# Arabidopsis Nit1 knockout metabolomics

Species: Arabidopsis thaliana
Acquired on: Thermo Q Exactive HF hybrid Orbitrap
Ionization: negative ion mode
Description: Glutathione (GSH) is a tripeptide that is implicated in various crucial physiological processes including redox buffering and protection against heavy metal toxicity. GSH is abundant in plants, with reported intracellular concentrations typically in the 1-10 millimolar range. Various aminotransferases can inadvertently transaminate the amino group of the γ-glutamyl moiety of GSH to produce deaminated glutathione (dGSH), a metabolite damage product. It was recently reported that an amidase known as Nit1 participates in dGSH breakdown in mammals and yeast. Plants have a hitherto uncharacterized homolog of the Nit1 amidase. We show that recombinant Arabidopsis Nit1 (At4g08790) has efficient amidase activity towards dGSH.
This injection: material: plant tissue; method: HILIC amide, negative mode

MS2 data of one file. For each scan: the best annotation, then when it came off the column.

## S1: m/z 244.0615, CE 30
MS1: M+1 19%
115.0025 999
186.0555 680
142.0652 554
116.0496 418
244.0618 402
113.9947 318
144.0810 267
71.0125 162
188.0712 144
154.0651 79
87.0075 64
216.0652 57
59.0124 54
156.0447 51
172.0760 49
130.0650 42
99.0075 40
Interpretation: The ion is C13H10NO4-. Likely class: Indoles and derivatives. Confidence 0.99. Elutes at 1.4 min.
Assigned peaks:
59.0124 C2H3O2-
71.0125 C3H3O2-
87.0075 C3H3O3-
99.0075 C4H3O3-
113.9947 C4H2O4-•
115.0025 C4H3O4-
116.0496 C8H6N-
130.0650 C9H8N-
142.0652 C10H8N-
144.0810 C10H10N- loss of C3O4
154.0651 C11H8N- loss of C2H2O4
156.0447 C10H6NO- loss of C3H4O3
172.0760 C11H10NO- loss of C2O3
186.0555 C11H8NO2- loss of C2H2O2
188.0712 C11H10NO2- loss of C2O2
216.0652 C12H10NO3- loss of CO
244.0618 C13H10NO4- (precursor)

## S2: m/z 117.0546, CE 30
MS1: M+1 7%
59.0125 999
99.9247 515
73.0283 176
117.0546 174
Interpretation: The ion is C5H9O3-. Confidence 0.92. Elutes at 1.5 min.
Assigned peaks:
59.0125 C2H3O2- loss of C3H6O
73.0283 C3H5O2- loss of C2H4O
117.0546 C5H9O3- (precursor)

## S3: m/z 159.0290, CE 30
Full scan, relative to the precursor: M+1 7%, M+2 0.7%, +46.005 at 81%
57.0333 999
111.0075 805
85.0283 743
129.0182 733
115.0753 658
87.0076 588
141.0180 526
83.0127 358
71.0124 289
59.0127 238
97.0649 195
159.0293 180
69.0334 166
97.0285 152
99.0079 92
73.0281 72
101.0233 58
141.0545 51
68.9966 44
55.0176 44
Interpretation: Tentative composition C6H7O5-. Confidence 0.89. Elutes at 1.8 min.
Assigned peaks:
55.0176 C3H3O-
57.0333 C3H5O-
59.0127 C2H3O2-
68.9966 C3HO2- loss of C3H6O3
69.0334 C4H5O- loss of C2H2O4
71.0124 C3H3O2- loss of C3H4O3
73.0281 C3H5O2- loss of C3H2O3
83.0127 C4H3O2- loss of C2H4O3
85.0283 C4H5O2- loss of C2H2O3
87.0076 C3H3O3- loss of C3H4O2
97.0285 C5H5O2- loss of CH2O3
99.0079 C4H3O3- loss of C2H4O2
101.0233 C4H5O3- loss of C2H2O2
111.0075 C5H3O3- loss of CH4O2
129.0182 C5H5O4- loss of CH2O
141.0180 C6H5O4- loss of H2O
159.0293 C6H7O5- (precursor)

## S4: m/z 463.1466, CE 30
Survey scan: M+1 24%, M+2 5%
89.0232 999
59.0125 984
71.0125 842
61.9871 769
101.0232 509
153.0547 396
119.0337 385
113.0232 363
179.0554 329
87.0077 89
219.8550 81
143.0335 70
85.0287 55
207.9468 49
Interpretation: The ion is C19H27O13-. Confidence 0.99. Elutes at 2.0 min.
Assigned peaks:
59.0125 C2H3O2-
71.0125 C3H3O2-
85.0287 C4H5O2-
87.0077 C3H3O3-
89.0232 C3H5O3-
101.0232 C4H5O3-
113.0232 C5H5O3-
119.0337 C4H7O4-
143.0335 C6H7O4-
153.0547 C8H9O3-
179.0554 C6H11O6-

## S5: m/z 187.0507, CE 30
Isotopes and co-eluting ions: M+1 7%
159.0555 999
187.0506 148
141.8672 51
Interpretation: Tentative composition C10H7N2O2-. Confidence 0.73. Elutes at 1.0 min.
Assigned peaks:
159.0555 C9H7N2O- loss of CO
187.0506 C10H7N2O2- (precursor)

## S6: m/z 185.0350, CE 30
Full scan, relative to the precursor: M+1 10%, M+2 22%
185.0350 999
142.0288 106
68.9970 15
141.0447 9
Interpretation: C10H5N2O2-; most likely C10H6N2O2 as [M-H]-. No structure assigned. Confidence 0.98. Elutes at 1.3 min.
Assigned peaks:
68.9970 C3HO2-
141.0447 C9H5N2- loss of CO2
185.0350 C10H5N2O2- (precursor)

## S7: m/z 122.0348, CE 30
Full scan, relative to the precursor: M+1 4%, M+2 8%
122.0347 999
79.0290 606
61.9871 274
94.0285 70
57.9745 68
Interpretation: The ion is C5H4N3O-. Confidence 0.92. Elutes at 1.3 min.
Assigned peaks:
79.0290 C4H3N2- loss of HNCO
122.0347 C5H4N3O- (precursor)

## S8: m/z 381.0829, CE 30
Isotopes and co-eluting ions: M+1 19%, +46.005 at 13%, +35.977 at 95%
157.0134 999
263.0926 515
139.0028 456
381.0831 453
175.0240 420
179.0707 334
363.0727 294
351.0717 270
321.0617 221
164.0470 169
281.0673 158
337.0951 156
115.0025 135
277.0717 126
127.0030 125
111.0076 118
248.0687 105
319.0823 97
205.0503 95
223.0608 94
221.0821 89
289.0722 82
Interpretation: The ion is C17H17O10-. Confidence 0.99. Elutes at 1.3 min.
Assigned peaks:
111.0076 C5H3O3-
115.0025 C4H3O4-
127.0030 C5H3O4-
157.0134 C6H5O5-
164.0470 C9H8O3-•
175.0240 C6H7O6-
179.0707 C10H11O3-
223.0608 C11H11O5-
381.0831 C17H17O10- (precursor)

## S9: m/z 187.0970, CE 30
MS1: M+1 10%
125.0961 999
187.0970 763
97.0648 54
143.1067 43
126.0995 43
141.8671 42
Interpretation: C9H15O4-; most likely C9H16O4 as [M-H]-. No structure assigned. Confidence 0.89. Elutes at 1.4 min.
Assigned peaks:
97.0648 C6H9O- loss of C3H6O3
125.0961 C8H13O- loss of CH2O3
143.1067 C8H15O2- loss of CO2
187.0970 C9H15O4- (precursor)
Ranked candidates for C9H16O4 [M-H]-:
Azelaic acid, O=C(O)CCCCCCCC(=O)O (0.30)
not listed (0.70)

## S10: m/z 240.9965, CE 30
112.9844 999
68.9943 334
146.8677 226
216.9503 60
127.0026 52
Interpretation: The ion is C7H6NaO8-. This ion alone may not settle the call. Confidence 0.97. Elutes at 1.3 min.
Assigned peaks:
68.9943 CH2NaO2-
112.9844 C2H2NaO4-
127.0026 C5H3O4-

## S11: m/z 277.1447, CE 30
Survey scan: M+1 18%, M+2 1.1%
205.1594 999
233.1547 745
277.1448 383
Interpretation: C16H21O4-; most likely C16H22O4 as [M-H]-. No structure assigned. Confidence 0.95. Elutes at 1.2 min.
Assigned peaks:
205.1594 C14H21O- loss of C2O3
277.1448 C16H21O4- (precursor)
Ranked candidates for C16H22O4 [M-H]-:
CC1=C(C(=O)C(=O)O)C(C)(C=O)CC2CC(C)(C)CC12 (0.06)
2-(3,5-ditert-butyl-4-hydroxyphenyl)-2-oxoacetic acid, CC(C)(C)c1cc(C(=O)C(=O)O)cc(C(C)(C)C)c1O (in silico) (0.04)
not listed (0.90)

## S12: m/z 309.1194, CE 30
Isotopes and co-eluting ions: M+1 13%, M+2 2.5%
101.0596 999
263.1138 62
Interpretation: The ion is C12H21O9-. Confidence 0.94. Elutes at 1.9 min.
Assigned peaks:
101.0596 C5H9O2-

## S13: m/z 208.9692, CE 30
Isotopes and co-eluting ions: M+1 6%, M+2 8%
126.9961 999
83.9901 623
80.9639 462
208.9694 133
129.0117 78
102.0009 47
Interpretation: The ion is C4H5N2O4S2-. Confidence 0.95. Elutes at 1.2 min.
Assigned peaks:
80.9639 HO3S-
83.9901 C3H2NS-
102.0009 C3H4NOS-
126.9961 C4H3N2OS- loss of H2O3S
129.0117 C4H5N2OS- loss of SO3
208.9694 C4H5N2O4S2- (precursor)

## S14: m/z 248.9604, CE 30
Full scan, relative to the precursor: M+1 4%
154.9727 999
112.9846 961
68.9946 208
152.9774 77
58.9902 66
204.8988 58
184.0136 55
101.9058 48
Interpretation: The ion is C4F6NaO4-. This ion alone may not settle the call. Confidence 0.94. Elutes at 1.3 min.
Assigned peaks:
68.9946 CF3-
112.9846 C2F3O2-
154.9727 C2F4NaO2- loss of C2F2O2

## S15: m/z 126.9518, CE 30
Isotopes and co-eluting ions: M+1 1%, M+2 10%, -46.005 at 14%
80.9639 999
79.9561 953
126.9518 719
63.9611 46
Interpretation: The ion is CH3O3S2-. Confidence 0.99. Elutes at 1.3 min.
Assigned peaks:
80.9639 HO3S- loss of CH2S
126.9518 CH3O3S2- (precursor)

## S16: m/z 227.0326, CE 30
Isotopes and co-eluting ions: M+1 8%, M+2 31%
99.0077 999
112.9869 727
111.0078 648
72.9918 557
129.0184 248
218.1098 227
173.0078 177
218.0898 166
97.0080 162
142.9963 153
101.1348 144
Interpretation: C7H12ClO6-; most likely C7H12O6 as [M+Cl]-. No structure assigned. This ion alone may not settle the call. Confidence 0.91. Elutes at 1.8 min.
Assigned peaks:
72.9918 C2HO3-
99.0077 C4H3O3-
111.0078 C5H3O3-
112.9869 C4HO4-
129.0184 C5H5O4- loss of C2H7ClO2

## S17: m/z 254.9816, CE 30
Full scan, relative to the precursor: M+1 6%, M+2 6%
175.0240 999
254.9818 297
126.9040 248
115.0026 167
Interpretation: C6H7O9S-; most likely C6H8O9S as [M-H]-. No structure assigned. Confidence 0.99. Elutes at 1.2 min.
Assigned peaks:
115.0026 C4H3O4-
175.0240 C6H7O6- loss of SO3
254.9818 C6H7O9S- (precursor)
Ranked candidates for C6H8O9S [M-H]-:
ascorbic acid 2-sulfate, O=C1OC(C(O)CO)C(O)=C1OS(=O)(=O)O (0.25)
Ascorbic acid 3-sulfate, O=C1OC(C(O)CO)C(OS(=O)(=O)O)=C1O (0.12)
not listed (0.63)

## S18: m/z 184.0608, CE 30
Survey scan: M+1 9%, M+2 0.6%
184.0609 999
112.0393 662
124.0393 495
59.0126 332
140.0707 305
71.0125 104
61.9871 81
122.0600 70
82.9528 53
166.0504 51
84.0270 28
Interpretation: The ion is C8H10NO4-. Confidence 1.00. Elutes at 1.7 min.
Assigned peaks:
59.0126 C2H3O2-
71.0125 C3H3O2-
112.0393 C5H6NO2- loss of C3H4O2
122.0600 C7H8NO- loss of CH2O3
124.0393 C6H6NO2- loss of C2H4O2
140.0707 C7H10NO2- loss of CO2
166.0504 C8H8NO3- loss of H2O
184.0609 C8H10NO4- (precursor)

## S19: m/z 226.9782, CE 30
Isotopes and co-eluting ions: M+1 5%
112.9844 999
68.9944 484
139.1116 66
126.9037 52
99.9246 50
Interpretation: The ion is C4HF6O4-. Confidence 0.96. Elutes at 1.3 min.
Assigned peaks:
68.9944 CF3-
112.9844 C2F3O2-

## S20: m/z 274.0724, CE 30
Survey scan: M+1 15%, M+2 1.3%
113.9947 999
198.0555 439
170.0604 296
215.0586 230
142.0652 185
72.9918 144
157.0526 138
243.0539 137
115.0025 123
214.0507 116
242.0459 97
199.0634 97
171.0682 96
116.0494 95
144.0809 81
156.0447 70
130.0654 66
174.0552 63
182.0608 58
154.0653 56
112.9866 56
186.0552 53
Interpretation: The ion is C14H12NO5-. Confidence 0.92. Elutes at 1.4 min.
Assigned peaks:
72.9918 C2HO3-
112.9866 C4HO4-
113.9947 C4H2O4-•
115.0025 C4H3O4-
116.0494 C8H6N-
130.0654 C9H8N-
142.0652 C10H8N-
144.0809 C10H10N-
154.0653 C11H8N-
156.0447 C10H6NO-
157.0526 C10H7NO-•
170.0604 C11H8NO-
174.0552 C10H8NO2-
182.0608 C12H8NO- loss of C2H4O4
186.0552 C11H8NO2- loss of C3H4O3
198.0555 C12H8NO2- loss of C2H4O3

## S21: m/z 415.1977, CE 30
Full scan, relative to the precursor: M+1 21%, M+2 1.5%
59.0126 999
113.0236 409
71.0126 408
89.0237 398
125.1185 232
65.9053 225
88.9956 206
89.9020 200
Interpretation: The ion is C20H31O9-. Confidence 1.00. Elutes at 1.9 min.
Assigned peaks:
59.0126 C2H3O2-
71.0126 C3H3O2-
89.0237 C3H5O3-
113.0236 C5H5O3-

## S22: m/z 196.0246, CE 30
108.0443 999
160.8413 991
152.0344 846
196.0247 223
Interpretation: C8H6NO5-; most likely C8H7NO5 as [M-H]-. No structure assigned. Confidence 0.99. Elutes at 1.7 min.
Assigned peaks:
108.0443 C6H6NO- loss of C2O4
152.0344 C7H6NO3- loss of CO2
196.0247 C8H6NO5- (precursor)
Ranked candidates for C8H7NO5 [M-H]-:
Ichiba acid, Cc1ncc(C(=O)O)c(C(=O)O)c1O (0.38)
2-amino-5-hydroxybenzene-1,3-dicarboxylic acid, Nc1c(C(=O)O)cc(O)cc1C(=O)O (0.13)
5-amino-2-hydroxybenzene-1,3-dicarboxylic acid, Nc1cc(C(=O)O)c(O)c(C(=O)O)c1 (0.05)
2-amino-5-hydroxyterephthalic acid, Nc1cc(C(=O)O)c(O)cc1C(=O)O (0.03)
not listed (0.41)

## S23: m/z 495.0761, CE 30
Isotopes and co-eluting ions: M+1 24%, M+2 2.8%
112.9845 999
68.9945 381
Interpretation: C19H18F3O12-; most likely C17H18O10 as [M+CF3COO]-. No structure assigned. This ion alone may not settle the call. Confidence 0.92. Elutes at 1.3 min.
Assigned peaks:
68.9945 CF3-
112.9845 C2F3O2-
